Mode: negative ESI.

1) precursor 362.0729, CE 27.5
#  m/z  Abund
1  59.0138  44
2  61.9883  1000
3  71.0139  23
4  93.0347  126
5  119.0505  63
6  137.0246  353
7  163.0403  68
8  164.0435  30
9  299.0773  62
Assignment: No confident match or formula.

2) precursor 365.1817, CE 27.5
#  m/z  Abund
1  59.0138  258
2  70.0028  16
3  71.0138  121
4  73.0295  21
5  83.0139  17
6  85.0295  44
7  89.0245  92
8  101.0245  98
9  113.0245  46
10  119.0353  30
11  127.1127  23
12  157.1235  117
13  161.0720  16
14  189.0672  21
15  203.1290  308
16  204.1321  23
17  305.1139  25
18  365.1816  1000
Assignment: Composition C16H29O9-; not identified further.
Peak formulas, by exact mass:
- 59.0138: C2H3O2-
- 71.0138: C3H3O2-
- 73.0295: C3H5O2-
- 83.0139: C4H3O2-
- 85.0295: C4H5O2-
- 89.0245: C3H5O3-
- 101.0245: C4H5O3-
- 113.0245: C5H5O3-
- 119.0353: C4H7O4-
- 127.1127: C8H15O-
- 157.1235: C9H17O2-
- 203.1290: C10H19O4-
- 365.1816: precursor

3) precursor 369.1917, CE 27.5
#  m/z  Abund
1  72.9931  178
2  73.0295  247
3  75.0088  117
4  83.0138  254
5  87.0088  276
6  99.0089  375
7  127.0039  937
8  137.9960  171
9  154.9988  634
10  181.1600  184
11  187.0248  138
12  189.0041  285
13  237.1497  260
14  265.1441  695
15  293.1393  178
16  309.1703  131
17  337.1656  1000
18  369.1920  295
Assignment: Composition C19H29O7-; not identified further.
Peak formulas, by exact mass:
- 72.9931: C2HO3-
- 73.0295: C3H5O2-
- 75.0088: C2H3O3-
- 83.0138: C4H3O2-
- 87.0088: C3H3O3-
- 99.0089: C4H3O3-
- 127.0039: C5H3O4-
- 181.1600: C12H21O-
- 187.0248: C7H7O6-
- 189.0041: C6H5O7-
- 237.1497: C14H21O3-
- 265.1441: C15H21O4-
- 293.1393: C16H21O5-
- 309.1703: C17H25O5-
- 337.1656: C18H25O6-
- 369.1920: precursor

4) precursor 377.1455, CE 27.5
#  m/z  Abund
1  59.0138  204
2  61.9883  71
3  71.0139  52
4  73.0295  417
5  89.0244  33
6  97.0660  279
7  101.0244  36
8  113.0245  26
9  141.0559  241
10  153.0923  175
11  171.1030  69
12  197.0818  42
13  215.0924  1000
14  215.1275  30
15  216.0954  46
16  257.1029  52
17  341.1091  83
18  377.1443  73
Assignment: Composition C16H25O10-; not identified further.
Peak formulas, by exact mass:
- 59.0138: C2H3O2-
- 71.0139: C3H3O2-
- 73.0295: C3H5O2-
- 97.0660: C6H9O-
- 141.0559: C7H9O3-
- 153.0923: C9H13O2-
- 171.1030: C9H15O3-
- 197.0818: C10H13O4-
- 215.0924: C10H15O5-
- 257.1029: C12H17O6-
- 377.1443: precursor

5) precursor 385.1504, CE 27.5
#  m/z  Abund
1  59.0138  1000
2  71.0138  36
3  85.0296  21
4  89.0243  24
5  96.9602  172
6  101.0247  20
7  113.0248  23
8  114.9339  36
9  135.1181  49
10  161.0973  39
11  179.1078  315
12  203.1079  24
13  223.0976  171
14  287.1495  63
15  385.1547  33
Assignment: C18H25O9-; most likely C18H26O9 as [M-H]-. No structure assigned.
Peak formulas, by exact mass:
- 59.0138: C2H3O2-
- 135.1181: C10H15-
- 179.1078: C11H15O2-
- 223.0976: C12H15O4-
- 287.1495: C14H23O6-
- 385.1547: precursor

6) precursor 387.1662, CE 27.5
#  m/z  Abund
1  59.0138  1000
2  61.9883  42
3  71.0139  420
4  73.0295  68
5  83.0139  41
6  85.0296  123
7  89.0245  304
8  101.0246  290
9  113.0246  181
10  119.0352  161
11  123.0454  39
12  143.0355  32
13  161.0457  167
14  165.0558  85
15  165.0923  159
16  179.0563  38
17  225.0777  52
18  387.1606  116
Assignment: C18H27O9-; most likely C18H28O9 as [M-H]-. No structure assigned. Class: Fatty Acyls.
Possible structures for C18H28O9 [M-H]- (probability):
- 12:4+3O fatty acyl hexoside, O=C(O)CC1CCC(=O)C1CC=CCCOC1OC(CO)C(O)C(O)C1O, p=30%
- CC=CC(CC1C(=O)CCC1CC(=O)O)OC1OC(CO)C(O)C(O)C1O, p=7%
- beta-Glucopyranosyl-11-hydroxyjasmonic acid, CC(C=CCC1C(=O)CCC1CC(=O)O)OC1OC(CO)C(O)C(O)C1O, p=5%
- O=C(O)CC1CCC(=O)C1CC=CCCOC1C(CO)OC(O)C(O)C1O, p=4%
- CCC=CCC1C(=O)CC(OC2OC(CO)C(O)C(O)C2O)C1CC(=O)O, p=4%
- other, p=50%
Peak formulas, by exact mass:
- 59.0138: C2H3O2-
- 71.0139: C3H3O2-
- 73.0295: C3H5O2-
- 83.0139: C4H3O2-
- 85.0296: C4H5O2-
- 89.0245: C3H5O3-
- 101.0246: C4H5O3-
- 113.0246: C5H5O3-
- 119.0352: C4H7O4-
- 161.0457: C6H9O5-
- 165.0558: C9H9O3-
- 165.0923: C10H13O2-
- 225.0777: C11H13O5-

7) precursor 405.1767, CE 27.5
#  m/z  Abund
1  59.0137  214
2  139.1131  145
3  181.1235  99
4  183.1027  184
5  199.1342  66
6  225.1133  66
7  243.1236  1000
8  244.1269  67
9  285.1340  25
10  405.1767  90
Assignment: C18H29O10-; most likely C18H30O10 as [M-H]-. No structure assigned.
Peak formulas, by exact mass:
- 59.0137: C2H3O2-
- 139.1131: C9H15O-
- 181.1235: C11H17O2-
- 183.1027: C10H15O3-
- 199.1342: C11H19O3-
- 225.1133: C12H17O4-
- 243.1236: C12H19O5-
- 405.1767: precursor

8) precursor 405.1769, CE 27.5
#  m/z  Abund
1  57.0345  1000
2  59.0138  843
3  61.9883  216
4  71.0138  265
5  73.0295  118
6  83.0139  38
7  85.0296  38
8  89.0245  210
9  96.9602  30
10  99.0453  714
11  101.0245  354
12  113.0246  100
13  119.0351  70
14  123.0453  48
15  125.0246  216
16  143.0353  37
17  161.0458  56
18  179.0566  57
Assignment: Composition C18H29O10-; not identified further. Class: Saccharolipids.
Peak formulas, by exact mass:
- 57.0345: C3H5O-
- 59.0138: C2H3O2-
- 71.0138: C3H3O2-
- 73.0295: C3H5O2-
- 89.0245: C3H5O3-
- 99.0453: C5H7O2-
- 101.0245: C4H5O3-
- 113.0246: C5H5O3-
- 119.0351: C4H7O4-
- 123.0453: C7H7O2-
- 125.0246: C6H5O3-
- 161.0458: C6H9O5-
- 179.0566: C6H11O6-

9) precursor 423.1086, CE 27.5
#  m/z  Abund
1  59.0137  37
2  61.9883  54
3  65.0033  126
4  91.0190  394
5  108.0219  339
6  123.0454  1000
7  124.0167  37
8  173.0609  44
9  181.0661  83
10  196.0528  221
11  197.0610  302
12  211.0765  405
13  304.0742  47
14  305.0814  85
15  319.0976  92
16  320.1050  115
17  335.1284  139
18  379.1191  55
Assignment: C23H19O8-; most likely C23H20O8 as [M-H]-. No structure assigned.
Peak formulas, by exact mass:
- 65.0033: C4HO-
- 108.0219: C6H4O2-•
- 123.0454: C7H7O2-
- 173.0609: C11H9O2-
- 181.0661: C13H9O-
- 196.0528: C13H8O2-•
- 197.0610: C13H9O2-
- 211.0765: C14H11O2-
- 305.0814: C19H13O4-
- 319.0976: C20H15O4-
- 320.1050: C20H16O4-•
- 335.1284: C21H19O4-
- 379.1191: C22H19O6-

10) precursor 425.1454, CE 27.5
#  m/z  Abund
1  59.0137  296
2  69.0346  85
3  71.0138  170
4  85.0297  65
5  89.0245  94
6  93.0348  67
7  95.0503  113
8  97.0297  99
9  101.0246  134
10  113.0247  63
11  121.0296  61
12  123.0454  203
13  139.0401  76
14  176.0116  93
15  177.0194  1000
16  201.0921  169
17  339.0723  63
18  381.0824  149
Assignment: C20H25O10-; most likely C20H26O10 as [M-H]-. No structure assigned.
Peak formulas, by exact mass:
- 59.0137: C2H3O2-
- 69.0346: C4H5O-
- 71.0138: C3H3O2-
- 85.0297: C4H5O2-
- 89.0245: C3H5O3-
- 93.0348: C6H5O-
- 95.0503: C6H7O-
- 97.0297: C5H5O2-
- 101.0246: C4H5O3-
- 113.0247: C5H5O3-
- 121.0296: C7H5O2-
- 123.0454: C7H7O2-
- 139.0401: C7H7O3-
- 177.0194: C9H5O4-
- 201.0921: C13H13O2-
- 339.0723: C15H15O9-
- 381.0824: C17H17O10-

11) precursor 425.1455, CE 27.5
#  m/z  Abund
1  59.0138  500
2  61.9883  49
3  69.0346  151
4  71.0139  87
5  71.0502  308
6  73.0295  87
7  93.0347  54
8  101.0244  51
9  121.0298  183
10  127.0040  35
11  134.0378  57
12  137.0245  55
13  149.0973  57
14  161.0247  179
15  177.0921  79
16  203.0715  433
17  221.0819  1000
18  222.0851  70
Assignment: C20H25O10-; most likely C20H26O10 as [M-H]-. No structure assigned.
Peak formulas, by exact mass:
- 59.0138: C2H3O2-
- 69.0346: C4H5O-
- 71.0139: C3H3O2-
- 71.0502: C4H7O-
- 73.0295: C3H5O2-
- 93.0347: C6H5O-
- 101.0244: C4H5O3-
- 121.0298: C7H5O2-
- 137.0245: C7H5O3-
- 149.0973: C10H13O-
- 161.0247: C9H5O3-
- 177.0921: C11H13O2-
- 203.0715: C12H11O3-
- 221.0819: C12H13O4-

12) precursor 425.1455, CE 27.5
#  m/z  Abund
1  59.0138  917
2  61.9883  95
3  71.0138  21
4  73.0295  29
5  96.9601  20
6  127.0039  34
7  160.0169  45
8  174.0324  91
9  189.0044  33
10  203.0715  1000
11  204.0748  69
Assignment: Composition C20H25O10-; not identified further.
Peak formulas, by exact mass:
- 59.0138: C2H3O2-
- 203.0715: C12H11O3-

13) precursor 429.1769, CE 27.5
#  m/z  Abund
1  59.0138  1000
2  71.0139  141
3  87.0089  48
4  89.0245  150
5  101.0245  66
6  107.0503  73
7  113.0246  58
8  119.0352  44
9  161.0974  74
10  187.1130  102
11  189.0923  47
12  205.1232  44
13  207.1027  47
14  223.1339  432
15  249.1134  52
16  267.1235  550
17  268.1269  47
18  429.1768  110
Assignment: C20H29O10-; most likely C20H30O10 as [M-H]-. No structure assigned.
Peak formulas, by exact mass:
- 59.0138: C2H3O2-
- 71.0139: C3H3O2-
- 87.0089: C3H3O3-
- 89.0245: C3H5O3-
- 101.0245: C4H5O3-
- 107.0503: C7H7O-
- 113.0246: C5H5O3-
- 119.0352: C4H7O4-
- 161.0974: C11H13O-
- 187.1130: C13H15O-
- 189.0923: C12H13O2-
- 205.1232: C13H17O2-
- 207.1027: C12H15O3-
- 223.1339: C13H19O3-
- 249.1134: C14H17O4-
- 267.1235: C14H19O5-
- 429.1768: precursor

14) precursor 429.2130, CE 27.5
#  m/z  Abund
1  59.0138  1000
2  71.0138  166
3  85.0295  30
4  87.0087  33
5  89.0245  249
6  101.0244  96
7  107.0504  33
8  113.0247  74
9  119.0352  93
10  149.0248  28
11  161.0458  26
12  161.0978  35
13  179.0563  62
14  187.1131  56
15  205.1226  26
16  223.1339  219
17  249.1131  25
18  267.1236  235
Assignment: Composition C21H33O9-; not identified further.
Peak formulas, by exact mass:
- 59.0138: C2H3O2-
- 71.0138: C3H3O2-
- 89.0245: C3H5O3-
- 101.0244: C4H5O3-
- 113.0247: C5H5O3-
- 119.0352: C4H7O4-
- 179.0563: C6H11O6-
- 187.1131: C13H15O-
- 223.1339: C13H19O3-
- 267.1236: C14H19O5-

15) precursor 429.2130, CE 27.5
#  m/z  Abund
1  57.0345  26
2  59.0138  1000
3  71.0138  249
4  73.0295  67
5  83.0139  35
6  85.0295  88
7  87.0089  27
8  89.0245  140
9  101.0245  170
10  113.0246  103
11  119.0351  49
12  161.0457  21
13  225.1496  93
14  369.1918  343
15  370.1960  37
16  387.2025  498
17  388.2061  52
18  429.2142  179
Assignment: Composition C21H33O9-; not identified further.
Peak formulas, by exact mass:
- 59.0138: C2H3O2-
- 71.0138: C3H3O2-
- 73.0295: C3H5O2-
- 85.0295: C4H5O2-
- 89.0245: C3H5O3-
- 101.0245: C4H5O3-
- 113.0246: C5H5O3-
- 119.0351: C4H7O4-
- 225.1496: C13H21O3-
- 369.1918: C19H29O7-
- 387.2025: C19H31O8-
- 429.2142: precursor

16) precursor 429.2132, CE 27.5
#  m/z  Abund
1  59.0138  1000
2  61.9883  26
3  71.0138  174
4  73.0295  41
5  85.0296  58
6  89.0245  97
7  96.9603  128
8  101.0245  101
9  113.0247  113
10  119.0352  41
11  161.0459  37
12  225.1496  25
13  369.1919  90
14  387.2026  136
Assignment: C21H33O9-; most likely C21H34O9 as [M-H]-. No structure assigned.
Peak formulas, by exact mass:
- 59.0138: C2H3O2-
- 71.0138: C3H3O2-
- 73.0295: C3H5O2-
- 85.0296: C4H5O2-
- 89.0245: C3H5O3-
- 101.0245: C4H5O3-
- 113.0247: C5H5O3-
- 119.0352: C4H7O4-
- 369.1919: C19H29O7-
- 387.2026: C19H31O8-

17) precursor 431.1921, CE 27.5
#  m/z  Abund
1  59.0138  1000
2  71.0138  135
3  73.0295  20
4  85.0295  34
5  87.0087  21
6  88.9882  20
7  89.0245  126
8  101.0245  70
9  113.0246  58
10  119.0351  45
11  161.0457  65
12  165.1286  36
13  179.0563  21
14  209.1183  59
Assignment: Composition C20H31O10-; not identified further.
Peak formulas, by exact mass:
- 59.0138: C2H3O2-
- 71.0138: C3H3O2-
- 89.0245: C3H5O3-
- 101.0245: C4H5O3-
- 113.0246: C5H5O3-
- 119.0351: C4H7O4-
- 161.0457: C6H9O5-
- 209.1183: C12H17O3-

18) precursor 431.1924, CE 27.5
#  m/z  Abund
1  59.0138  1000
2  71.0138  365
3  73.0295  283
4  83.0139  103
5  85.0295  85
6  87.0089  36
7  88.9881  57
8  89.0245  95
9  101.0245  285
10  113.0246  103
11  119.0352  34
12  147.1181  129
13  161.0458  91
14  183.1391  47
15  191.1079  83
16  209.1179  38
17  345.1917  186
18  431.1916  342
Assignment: C20H31O10-; most likely C20H32O10 as [M-H]-. No structure assigned.
Peak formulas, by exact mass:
- 59.0138: C2H3O2-
- 71.0138: C3H3O2-
- 73.0295: C3H5O2-
- 83.0139: C4H3O2-
- 85.0295: C4H5O2-
- 88.9881: C2HO4-
- 89.0245: C3H5O3-
- 101.0245: C4H5O3-
- 113.0246: C5H5O3-
- 147.1181: C11H15-
- 161.0458: C6H9O5-
- 183.1391: C11H19O2-
- 191.1079: C12H15O2-
- 345.1917: C17H29O7-
- 431.1916: precursor

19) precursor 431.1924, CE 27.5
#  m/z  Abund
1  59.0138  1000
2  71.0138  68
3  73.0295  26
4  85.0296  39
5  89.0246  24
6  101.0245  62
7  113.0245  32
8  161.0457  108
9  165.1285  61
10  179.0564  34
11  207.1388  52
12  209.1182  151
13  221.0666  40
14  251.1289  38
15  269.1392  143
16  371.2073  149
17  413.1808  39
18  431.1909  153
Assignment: Composition C20H31O10-; not identified further.
Peak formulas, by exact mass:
- 59.0138: C2H3O2-
- 71.0138: C3H3O2-
- 101.0245: C4H5O3-
- 161.0457: C6H9O5-
- 165.1285: C11H17O-
- 207.1388: C13H19O2-
- 209.1182: C12H17O3-
- 221.0666: C8H13O7-
- 269.1392: C14H21O5-
- 431.1909: precursor

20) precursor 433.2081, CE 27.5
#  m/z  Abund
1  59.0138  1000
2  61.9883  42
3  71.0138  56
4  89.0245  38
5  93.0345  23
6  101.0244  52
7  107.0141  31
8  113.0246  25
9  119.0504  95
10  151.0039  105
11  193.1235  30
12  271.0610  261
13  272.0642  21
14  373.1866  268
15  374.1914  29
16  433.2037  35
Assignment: Composition C20H33O10-; not identified further.
Peak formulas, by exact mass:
- 59.0138: C2H3O2-
- 71.0138: C3H3O2-
- 101.0244: C4H5O3-
- 119.0504: C8H7O-
- 373.1866: C18H29O8-
- 433.2037: precursor

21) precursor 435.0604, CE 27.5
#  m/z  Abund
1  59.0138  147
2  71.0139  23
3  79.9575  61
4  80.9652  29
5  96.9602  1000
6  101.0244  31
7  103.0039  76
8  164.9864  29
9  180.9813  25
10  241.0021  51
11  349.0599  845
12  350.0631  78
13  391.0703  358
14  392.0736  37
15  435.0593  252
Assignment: C16H19O12S-; most likely C16H20O12S as [M-H]-. No structure assigned.
Peak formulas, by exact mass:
- 59.0138: C2H3O2-
- 96.9602: HO4S-
- 103.0039: C3H3O4-
- 241.0021: C6H9O8S-
- 349.0599: C13H17O9S-
- 391.0703: C15H19O10S-
- 435.0593: precursor

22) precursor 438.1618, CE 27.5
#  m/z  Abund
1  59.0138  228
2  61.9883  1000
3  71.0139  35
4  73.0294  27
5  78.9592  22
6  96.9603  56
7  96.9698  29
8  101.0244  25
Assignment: No annotation.

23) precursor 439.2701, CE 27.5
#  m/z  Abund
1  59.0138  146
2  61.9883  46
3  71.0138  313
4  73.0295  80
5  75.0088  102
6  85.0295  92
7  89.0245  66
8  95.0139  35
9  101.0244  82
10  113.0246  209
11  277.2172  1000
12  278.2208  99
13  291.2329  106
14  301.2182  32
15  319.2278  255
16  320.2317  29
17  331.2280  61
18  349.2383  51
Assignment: C24H39O7-; most likely C24H40O7 as [M-H]-. No structure assigned.
Peak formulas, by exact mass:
- 59.0138: C2H3O2-
- 71.0138: C3H3O2-
- 73.0295: C3H5O2-
- 75.0088: C2H3O3-
- 85.0295: C4H5O2-
- 89.0245: C3H5O3-
- 101.0244: C4H5O3-
- 113.0246: C5H5O3-
- 277.2172: C18H29O2-
- 291.2329: C19H31O2-
- 319.2278: C20H31O3-
- 331.2280: C21H31O3-
- 349.2383: C21H33O4-

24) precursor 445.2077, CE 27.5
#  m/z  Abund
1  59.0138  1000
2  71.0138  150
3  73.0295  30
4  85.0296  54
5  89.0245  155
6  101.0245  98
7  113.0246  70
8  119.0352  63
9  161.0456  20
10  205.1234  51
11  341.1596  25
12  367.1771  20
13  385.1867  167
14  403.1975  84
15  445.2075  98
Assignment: Composition C21H33O10-; not identified further. Class: Prenol lipids.
Peak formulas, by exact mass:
- 59.0138: C2H3O2-
- 71.0138: C3H3O2-
- 85.0296: C4H5O2-
- 89.0245: C3H5O3-
- 101.0245: C4H5O3-
- 113.0246: C5H5O3-
- 119.0352: C4H7O4-
- 205.1234: C13H17O2-
- 385.1867: C19H29O8-
- 403.1975: C19H31O9-
- 445.2075: precursor

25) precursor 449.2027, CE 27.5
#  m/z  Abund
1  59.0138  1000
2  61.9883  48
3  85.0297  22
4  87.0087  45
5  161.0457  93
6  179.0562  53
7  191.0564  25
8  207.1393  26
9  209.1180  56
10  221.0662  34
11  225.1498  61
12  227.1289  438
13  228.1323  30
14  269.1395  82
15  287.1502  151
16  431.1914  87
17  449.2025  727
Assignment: Composition C20H33O11-; not identified further.
Peak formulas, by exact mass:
- 59.0138: C2H3O2-
- 87.0087: C3H3O3-
- 161.0457: C6H9O5-
- 179.0562: C6H11O6-
- 209.1180: C12H17O3-
- 225.1498: C13H21O3-
- 227.1289: C12H19O4-
- 269.1395: C14H21O5-
- 287.1502: C14H23O6-
- 431.1914: C20H31O10-
- 449.2025: precursor

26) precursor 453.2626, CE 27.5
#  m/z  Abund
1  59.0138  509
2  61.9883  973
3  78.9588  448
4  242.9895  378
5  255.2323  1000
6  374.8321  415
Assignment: No annotation.

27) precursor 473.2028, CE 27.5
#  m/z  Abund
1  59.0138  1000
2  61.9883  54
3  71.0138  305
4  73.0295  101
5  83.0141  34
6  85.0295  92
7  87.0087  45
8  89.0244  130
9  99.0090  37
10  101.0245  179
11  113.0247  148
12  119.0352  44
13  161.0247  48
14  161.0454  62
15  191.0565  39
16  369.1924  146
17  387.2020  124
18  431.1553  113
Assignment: C22H33O11-; most likely C22H34O11 as [M-H]-. No structure assigned.
Peak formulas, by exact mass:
- 59.0138: C2H3O2-
- 71.0138: C3H3O2-
- 73.0295: C3H5O2-
- 85.0295: C4H5O2-
- 87.0087: C3H3O3-
- 89.0244: C3H5O3-
- 101.0245: C4H5O3-
- 113.0247: C5H5O3-
- 119.0352: C4H7O4-
- 161.0247: C9H5O3-
- 161.0454: C6H9O5-
- 369.1924: C19H29O7-
- 387.2020: C19H31O8-
- 431.1553: C19H27O11-

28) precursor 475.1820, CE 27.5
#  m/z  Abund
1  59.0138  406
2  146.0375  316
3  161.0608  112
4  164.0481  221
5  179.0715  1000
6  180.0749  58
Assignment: Composition C21H31O12-; not identified further.
Possible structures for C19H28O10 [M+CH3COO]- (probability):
- COc1cc(C=CCO)ccc1OC(CO)COC1OC(CO)C(O)C(O)C1O, p=24%
- COc1cc(C=CCOC(CO)COC2OC(CO)C(O)C(O)C2O)ccc1O, p=4%
- other, p=72%
Peak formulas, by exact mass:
- 59.0138: C2H3O2-
- 146.0375: C9H6O2-•
- 161.0608: C10H9O2-
- 164.0481: C9H8O3-•
- 179.0715: C10H11O3-

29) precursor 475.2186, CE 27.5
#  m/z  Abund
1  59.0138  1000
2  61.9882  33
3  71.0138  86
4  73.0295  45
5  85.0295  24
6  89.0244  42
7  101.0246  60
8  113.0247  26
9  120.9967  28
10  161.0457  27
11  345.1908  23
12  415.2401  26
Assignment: C22H35O11-; most likely C22H36O11 as [M-H]-. No structure assigned.
Peak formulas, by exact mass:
- 59.0138: C2H3O2-
- 71.0138: C3H3O2-
- 73.0295: C3H5O2-
- 89.0244: C3H5O3-
- 101.0246: C4H5O3-

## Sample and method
Study organism: Coriandrum sativum
MS platform: Q Exactive
Study: Reference metabolome of Coriandrum sativum, several tissues, redundant spectra removed
